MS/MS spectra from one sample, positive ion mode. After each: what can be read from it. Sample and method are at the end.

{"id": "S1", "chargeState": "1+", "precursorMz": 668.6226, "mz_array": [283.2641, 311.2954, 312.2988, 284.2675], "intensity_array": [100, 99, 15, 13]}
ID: Ion formula probably C41H82NO5+. tR 23.7 min.

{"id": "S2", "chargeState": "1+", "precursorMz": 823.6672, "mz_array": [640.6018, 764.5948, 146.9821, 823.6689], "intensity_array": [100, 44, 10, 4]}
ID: C46H93N2NaO6P+; most likely C46H93N2O6P as [M+Na]+. No structure assigned. Class: Sphingolipids. tR 23.9 min.

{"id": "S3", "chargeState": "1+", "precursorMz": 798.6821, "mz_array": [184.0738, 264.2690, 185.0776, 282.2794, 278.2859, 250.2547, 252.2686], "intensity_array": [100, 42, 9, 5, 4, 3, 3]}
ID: [M+H]+ of HexCer 18:1;O2/23:0, C47H91NO8 (rule-based lipid annotation). tR 24.0 min.

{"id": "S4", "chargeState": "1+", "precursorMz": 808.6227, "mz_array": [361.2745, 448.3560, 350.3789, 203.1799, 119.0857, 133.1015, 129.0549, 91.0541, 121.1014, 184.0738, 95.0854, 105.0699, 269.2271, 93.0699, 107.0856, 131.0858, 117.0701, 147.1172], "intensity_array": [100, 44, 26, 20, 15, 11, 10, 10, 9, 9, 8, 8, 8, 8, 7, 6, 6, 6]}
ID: The ion is C47H87NO7P+. Class: Glycerophospholipids. tR 24.1 min.

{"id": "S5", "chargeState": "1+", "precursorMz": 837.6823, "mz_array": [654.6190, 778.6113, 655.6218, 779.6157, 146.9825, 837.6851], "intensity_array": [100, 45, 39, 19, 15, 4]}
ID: C47H95N2NaO6P+; most likely C47H95N2O6P as [M+Na]+. No structure assigned. Class: Sphingolipids. tR 24.2 min.

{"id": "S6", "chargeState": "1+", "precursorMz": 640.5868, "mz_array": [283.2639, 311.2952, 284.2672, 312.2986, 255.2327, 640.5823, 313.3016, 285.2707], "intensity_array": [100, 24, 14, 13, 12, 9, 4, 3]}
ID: Ion formula probably C39H78NO5+. tR 24.3 min.

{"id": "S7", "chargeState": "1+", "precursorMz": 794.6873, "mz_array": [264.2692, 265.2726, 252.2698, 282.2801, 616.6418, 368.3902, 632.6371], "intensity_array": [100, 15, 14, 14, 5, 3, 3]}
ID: C48H92NO7+; most likely C48H93NO8 as [M+H-H2O]+. No structure assigned. Class: Sphingolipids. tR 24.4 min.

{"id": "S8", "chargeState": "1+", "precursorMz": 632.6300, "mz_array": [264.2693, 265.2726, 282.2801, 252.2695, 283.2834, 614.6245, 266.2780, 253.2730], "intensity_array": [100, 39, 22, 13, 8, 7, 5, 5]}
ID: C42H82NO2+; most likely C42H83NO3 as [M+H-H2O]+. No structure assigned. Class: Sphingolipids. tR 24.5 min.

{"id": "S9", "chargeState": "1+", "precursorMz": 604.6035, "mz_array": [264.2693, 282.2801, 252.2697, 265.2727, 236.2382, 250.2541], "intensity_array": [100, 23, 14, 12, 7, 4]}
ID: The ion is C40H78NO2+. Class: Sphingolipids. tR 24.5 min.

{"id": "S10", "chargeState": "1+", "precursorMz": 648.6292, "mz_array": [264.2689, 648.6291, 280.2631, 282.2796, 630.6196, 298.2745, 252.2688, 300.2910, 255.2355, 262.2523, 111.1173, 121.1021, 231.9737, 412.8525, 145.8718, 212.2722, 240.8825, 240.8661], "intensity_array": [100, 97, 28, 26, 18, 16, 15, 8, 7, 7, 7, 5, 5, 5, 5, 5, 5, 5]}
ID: Cer 18:1;O2/24:1, C42H81NO3, [M+H]+; ceramide by its class-specific fragments. tR 24.5 min.

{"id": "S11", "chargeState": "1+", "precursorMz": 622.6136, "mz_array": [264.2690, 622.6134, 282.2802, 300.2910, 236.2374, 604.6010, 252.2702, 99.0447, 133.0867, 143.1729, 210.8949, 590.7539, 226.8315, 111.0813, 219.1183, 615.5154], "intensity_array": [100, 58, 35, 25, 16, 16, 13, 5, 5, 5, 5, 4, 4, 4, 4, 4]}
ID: Lipid: Cer 18:1;O2/22:0 (C40H79NO3, [M+H]+). tR 24.5 min.

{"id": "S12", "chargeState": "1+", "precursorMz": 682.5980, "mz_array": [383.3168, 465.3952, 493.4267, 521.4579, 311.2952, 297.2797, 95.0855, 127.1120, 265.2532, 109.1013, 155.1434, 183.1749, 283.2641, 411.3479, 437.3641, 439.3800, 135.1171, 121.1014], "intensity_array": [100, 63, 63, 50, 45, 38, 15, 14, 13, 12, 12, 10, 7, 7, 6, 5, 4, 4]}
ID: triacylglycerol; TG 38:1; C41H76O6; [M+NH4]+. tR 24.5 min.

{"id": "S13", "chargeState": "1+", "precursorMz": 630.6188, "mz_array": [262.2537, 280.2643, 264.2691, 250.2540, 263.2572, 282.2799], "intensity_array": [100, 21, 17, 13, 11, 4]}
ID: The ion is C42H80NO2+. Class: Fatty Acyls. tR 24.6 min.

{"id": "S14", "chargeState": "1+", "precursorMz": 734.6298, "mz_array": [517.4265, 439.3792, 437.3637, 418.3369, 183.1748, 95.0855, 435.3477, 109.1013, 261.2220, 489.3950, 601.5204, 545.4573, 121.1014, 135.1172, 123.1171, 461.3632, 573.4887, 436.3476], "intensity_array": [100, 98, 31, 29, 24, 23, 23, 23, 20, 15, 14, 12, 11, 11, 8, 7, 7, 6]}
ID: Level 3: TG 42:3 | C45H80O6 | [M+NH4]+. Sum composition; the individual chains are not resolved. tR 24.9 min.

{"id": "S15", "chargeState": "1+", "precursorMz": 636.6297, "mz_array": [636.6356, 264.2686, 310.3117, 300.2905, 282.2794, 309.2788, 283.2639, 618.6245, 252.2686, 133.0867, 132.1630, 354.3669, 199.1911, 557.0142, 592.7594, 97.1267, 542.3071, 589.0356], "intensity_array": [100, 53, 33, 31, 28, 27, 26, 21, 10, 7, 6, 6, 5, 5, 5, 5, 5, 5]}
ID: [M+H]+ of Cer 18:1;O2/23:0, C41H81NO3 (rule-based lipid annotation). tR 24.9 min.

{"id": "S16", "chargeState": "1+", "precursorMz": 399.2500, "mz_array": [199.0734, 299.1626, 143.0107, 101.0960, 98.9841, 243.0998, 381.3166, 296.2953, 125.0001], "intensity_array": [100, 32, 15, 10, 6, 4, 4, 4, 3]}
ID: Putatively Tri(butoxyethyl)phosphate (C18H39O7P, [M+H]+): CCCCOCCOP(=O)(OCCOCCCC)OCCOCCCC. Compound class: Organic acids and derivatives > Organic phosphoric acids and derivatives. tR 25.0 min.

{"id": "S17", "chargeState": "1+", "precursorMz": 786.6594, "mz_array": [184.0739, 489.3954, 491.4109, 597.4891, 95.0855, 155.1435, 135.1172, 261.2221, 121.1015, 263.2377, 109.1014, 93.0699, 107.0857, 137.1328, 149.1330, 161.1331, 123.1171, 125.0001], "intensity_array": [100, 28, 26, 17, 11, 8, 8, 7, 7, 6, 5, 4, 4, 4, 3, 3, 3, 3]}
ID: Lipid: TG 46:5 (C49H84O6, [M+NH4]+). tR 25.1 min.

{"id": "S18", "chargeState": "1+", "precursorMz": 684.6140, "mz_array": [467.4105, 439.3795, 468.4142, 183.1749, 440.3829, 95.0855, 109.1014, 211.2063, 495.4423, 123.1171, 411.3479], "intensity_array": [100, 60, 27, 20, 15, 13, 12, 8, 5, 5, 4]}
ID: Lipid: TG 38:0 (C41H78O6, [M+NH4]+). tR 25.2 min.

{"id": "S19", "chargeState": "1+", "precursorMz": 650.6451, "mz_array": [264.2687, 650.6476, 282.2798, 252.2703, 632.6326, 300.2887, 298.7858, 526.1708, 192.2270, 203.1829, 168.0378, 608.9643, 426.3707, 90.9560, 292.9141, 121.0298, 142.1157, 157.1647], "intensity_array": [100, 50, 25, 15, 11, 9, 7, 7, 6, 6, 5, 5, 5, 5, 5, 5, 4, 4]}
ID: Fragments are those of a ceramide. Mass fits Cer 18:1;O2/24:0, C42H83NO3, as [M+H]+. tR 25.3 min.

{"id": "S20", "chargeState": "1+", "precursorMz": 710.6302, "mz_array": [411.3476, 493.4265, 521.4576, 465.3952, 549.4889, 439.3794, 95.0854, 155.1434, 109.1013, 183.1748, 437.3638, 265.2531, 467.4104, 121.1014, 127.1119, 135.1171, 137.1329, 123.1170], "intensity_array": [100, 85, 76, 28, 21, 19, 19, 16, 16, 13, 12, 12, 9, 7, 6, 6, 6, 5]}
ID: [M+NH4]+ of TG 40:1, C43H80O6 (rule-based lipid annotation). tR 25.3 min.

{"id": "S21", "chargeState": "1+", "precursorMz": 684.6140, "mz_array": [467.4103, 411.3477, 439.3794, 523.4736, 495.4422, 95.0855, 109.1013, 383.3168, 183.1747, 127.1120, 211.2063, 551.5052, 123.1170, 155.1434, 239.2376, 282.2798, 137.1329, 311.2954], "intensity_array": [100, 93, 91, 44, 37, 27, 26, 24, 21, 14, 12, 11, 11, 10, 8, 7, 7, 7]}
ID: Lipid: TG 38:0 (C41H78O6, [M+NH4]+). tR 25.4 min.

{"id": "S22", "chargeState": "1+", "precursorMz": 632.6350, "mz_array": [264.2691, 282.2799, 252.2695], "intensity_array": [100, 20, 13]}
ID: The ion is C42H82NO2+. Class: Sphingolipids. tR 25.4 min.

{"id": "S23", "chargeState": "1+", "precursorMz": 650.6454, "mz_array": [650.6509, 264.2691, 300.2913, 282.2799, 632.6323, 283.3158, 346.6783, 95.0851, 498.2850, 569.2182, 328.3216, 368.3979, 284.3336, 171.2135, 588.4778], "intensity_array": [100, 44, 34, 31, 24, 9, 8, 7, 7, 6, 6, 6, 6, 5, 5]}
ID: ceramide; Cer 18:1;O2/24:0; C42H83NO3; [M+H]+. tR 25.5 min.

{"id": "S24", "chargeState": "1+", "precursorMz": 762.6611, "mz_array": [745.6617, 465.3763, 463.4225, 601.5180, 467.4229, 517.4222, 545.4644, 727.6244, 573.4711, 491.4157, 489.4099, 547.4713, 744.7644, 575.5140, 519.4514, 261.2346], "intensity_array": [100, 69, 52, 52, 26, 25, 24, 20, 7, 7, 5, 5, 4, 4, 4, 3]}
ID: The ion is C47H88NO6+. Class: Glycerolipids. tR 25.6 min.

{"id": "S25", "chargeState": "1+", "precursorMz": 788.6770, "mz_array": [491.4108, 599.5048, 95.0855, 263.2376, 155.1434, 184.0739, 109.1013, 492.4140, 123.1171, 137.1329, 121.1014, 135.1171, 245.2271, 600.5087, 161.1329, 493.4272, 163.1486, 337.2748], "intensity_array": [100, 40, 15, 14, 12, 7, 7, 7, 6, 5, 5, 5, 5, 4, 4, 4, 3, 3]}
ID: Level 3: TG 46:4 | C49H86O6 | [M+NH4]+. tR 25.6 min.

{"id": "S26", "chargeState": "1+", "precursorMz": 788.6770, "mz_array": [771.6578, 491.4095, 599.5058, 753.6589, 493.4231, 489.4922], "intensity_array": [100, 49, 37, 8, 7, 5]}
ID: [M+NH4]+ of TG 46:4, C49H86O6 (rule-based lipid annotation). Sum composition; the individual chains are not resolved. tR 25.6 min.

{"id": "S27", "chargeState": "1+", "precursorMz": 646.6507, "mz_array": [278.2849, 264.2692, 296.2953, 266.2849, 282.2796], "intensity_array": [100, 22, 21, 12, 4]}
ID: The ion is C43H84NO2+. Class: Sphingolipids. tR 25.6 min.

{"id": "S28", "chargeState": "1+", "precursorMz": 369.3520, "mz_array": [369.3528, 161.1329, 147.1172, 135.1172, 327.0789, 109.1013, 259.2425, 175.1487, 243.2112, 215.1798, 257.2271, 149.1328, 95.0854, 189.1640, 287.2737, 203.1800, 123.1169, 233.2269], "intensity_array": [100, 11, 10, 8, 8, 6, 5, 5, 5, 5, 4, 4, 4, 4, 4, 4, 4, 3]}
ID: The ion is C27H45+. Class: Steroids and steroid derivatives. tR 25.6 min.

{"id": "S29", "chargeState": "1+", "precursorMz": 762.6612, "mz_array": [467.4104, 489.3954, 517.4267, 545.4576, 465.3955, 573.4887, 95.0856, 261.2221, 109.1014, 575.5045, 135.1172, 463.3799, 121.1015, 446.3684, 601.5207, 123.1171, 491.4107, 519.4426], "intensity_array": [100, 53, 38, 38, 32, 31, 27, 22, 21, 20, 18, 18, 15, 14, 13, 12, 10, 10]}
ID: Lipid: TG 44:3 (C47H84O6, [M+NH4]+). tR 25.7 min.

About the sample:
Acquired on: LTQ Velos ETD
Method: LC-MS/MS lipidomics, positive mode
Run type: pooled QC
Project: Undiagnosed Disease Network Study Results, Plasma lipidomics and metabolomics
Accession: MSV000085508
